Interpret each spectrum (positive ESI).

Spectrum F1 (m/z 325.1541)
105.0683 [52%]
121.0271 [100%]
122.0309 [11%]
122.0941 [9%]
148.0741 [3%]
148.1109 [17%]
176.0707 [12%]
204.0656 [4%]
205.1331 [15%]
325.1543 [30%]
C19H21N2O3+; most likely C19H20N2O3 as [M+H]+. No structure assigned. Class: Carboxylic acids and derivatives. tR 9.0 min.
Peaks: 105.0683 C8H9+ | 121.0271 C7H5O2+ | 122.0941 C8H12N+ | 148.1109 C10H14N+ | 176.0707 C10H10NO2+ | 205.1331 C12H17N2O+ | 325.1543 precursor
Structure candidates for C19H20N2O3 [M+H]+, most likely first: CC1OC(c2ccccc2O)=NC1C(=O)NCCc1ccccc1 0.50 | something else 0.50

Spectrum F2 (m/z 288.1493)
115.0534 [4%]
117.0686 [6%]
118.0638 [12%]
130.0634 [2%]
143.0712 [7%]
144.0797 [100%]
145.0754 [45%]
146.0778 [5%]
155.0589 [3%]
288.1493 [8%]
C19H18N3+; most likely C19H17N3 as [M+H]+. No structure assigned. Class: Indoles and derivatives. tR 6.0 min.
Peaks: 117.0686 C9H9+ | 118.0638 C8H8N+ | 144.0797 C10H10N+ | 145.0754 C9H9N2+ | 288.1493 precursor

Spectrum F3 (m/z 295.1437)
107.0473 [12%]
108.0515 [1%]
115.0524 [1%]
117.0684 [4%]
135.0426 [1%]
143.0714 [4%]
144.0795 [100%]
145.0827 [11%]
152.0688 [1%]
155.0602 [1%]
C18H19N2O2+; most likely C18H18N2O2 as [M+H]+. No structure assigned. Class: Indoles and derivatives. tR 7.0 min.
Peaks: 107.0473 C7H7O+ | 144.0795 C10H10N+
Structure candidates for C18H18N2O2 [M+H]+, most likely first: O=C(Cc1ccccc1O)NCCc1c[nH]c2ccccc12 (in silico) 0.18 | something else 0.82

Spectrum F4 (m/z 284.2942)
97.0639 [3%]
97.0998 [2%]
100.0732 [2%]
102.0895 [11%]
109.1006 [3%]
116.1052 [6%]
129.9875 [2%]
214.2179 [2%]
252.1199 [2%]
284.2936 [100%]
The ion is C18H38NO+. tR 13.3 min.
Peaks: 97.0639 C6H9O+ | 97.0998 C7H13+ | 100.0732 C5H10NO+ | 102.0895 C5H12NO+ | 109.1006 C8H13+ | 116.1052 C6H14NO+ | 284.2936 precursor

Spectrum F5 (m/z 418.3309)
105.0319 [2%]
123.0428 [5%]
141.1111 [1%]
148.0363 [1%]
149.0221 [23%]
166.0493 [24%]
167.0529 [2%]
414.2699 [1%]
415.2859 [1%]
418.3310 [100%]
C26H44NO3+; most likely C26H43NO3 as [M+H]+. No structure assigned. Class: Benzene and substituted derivatives. tR 14.2 min.
Peaks: 105.0319 C7H5O+ | 123.0428 C7H7O2+ | 149.0221 C8H5O3+ | 166.0493 C8H8NO3+ | 418.3310 precursor
Structure candidates for C26H43NO3 [M+H]+, most likely first: 4-(octadecylcarbamoyl)benzoic acid, CCCCCCCCCCCCCCCCCCNC(=O)c1ccc(C(=O)O)cc1 0.41 | octadecyl 4-carbamoylbenzoate, CCCCCCCCCCCCCCCCCCOC(=O)c1ccc(C(N)=O)cc1 0.33 | something else 0.26

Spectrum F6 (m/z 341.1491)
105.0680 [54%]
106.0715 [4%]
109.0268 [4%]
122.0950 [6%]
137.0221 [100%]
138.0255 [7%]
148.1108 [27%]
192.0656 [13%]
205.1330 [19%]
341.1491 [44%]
C19H21N2O4+; most likely C19H20N2O4 as [M+H]+. No structure assigned. Class: Carboxylic acids and derivatives. tR 7.9 min.
Peaks: 105.0680 C8H9+ | 122.0950 C8H12N+ | 137.0221 C7H5O3+ | 148.1108 C10H14N+ | 192.0656 C10H10NO3+ | 205.1330 C12H17N2O+ | 341.1491 precursor

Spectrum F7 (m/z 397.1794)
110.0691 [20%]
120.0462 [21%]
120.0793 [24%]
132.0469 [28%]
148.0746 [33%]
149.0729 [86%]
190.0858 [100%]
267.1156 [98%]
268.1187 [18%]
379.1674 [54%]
C19H29N2O5S+; most likely C19H28N2O5S as [M+H]+. No structure assigned. tR 6.2 min.
Peaks: 120.0462 C4H10NOS+ | 120.0793 C8H10N+ | 132.0469 C5H10NOS+ | 148.0746 C9H10NO+ | 149.0729 C5H13N2OS+ | 379.1674 C19H27N2O4S+ (loss of H2O)
Structure candidates for C19H28N2O5S [M+H]+, most likely first: CC(C)(CO)C(O)C(=O)NCCC(=O)NCCSC(=O)Cc1ccccc1 (in silico) 0.21 | something else 0.79

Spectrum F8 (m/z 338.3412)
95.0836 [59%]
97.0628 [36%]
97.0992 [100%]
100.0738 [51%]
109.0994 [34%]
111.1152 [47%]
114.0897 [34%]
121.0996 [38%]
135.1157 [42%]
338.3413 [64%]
The ion is C22H44NO+. Class: Fatty Acyls. tR 14.3 min.
Peaks: 95.0836 C7H11+ | 97.0628 C6H9O+ | 97.0992 C7H13+ | 100.0738 C5H10NO+ | 109.0994 C8H13+ | 111.1152 C8H15+ | 114.0897 C6H12NO+ | 121.0996 C9H13+ | 135.1157 C10H15+ | 338.3413 precursor

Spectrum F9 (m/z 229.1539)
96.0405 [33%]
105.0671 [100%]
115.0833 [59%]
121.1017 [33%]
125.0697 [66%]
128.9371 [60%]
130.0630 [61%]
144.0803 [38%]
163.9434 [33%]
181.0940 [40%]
The ion is C11H21N2O3+. May be an in-source fragment. tR 5.1 min.
Peaks: 105.0671 C8H9+ | 121.1017 C9H13+ | 125.0697 C6H9N2O+ | 130.0630 C9H8N+ (loss of C2H13NO3) | 144.0803 C10H10N+ (loss of CH11NO3) | 181.0940 C9H13N2O2+ (loss of C2H8O)

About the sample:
Source: Xenorhabdus
Mass spectrometer: impact
Preparation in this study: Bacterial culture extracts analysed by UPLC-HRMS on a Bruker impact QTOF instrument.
Data set: Xenorhabdus Photorhabdus GoetheUni
Tags: Xenorhabdus, Photorhabus
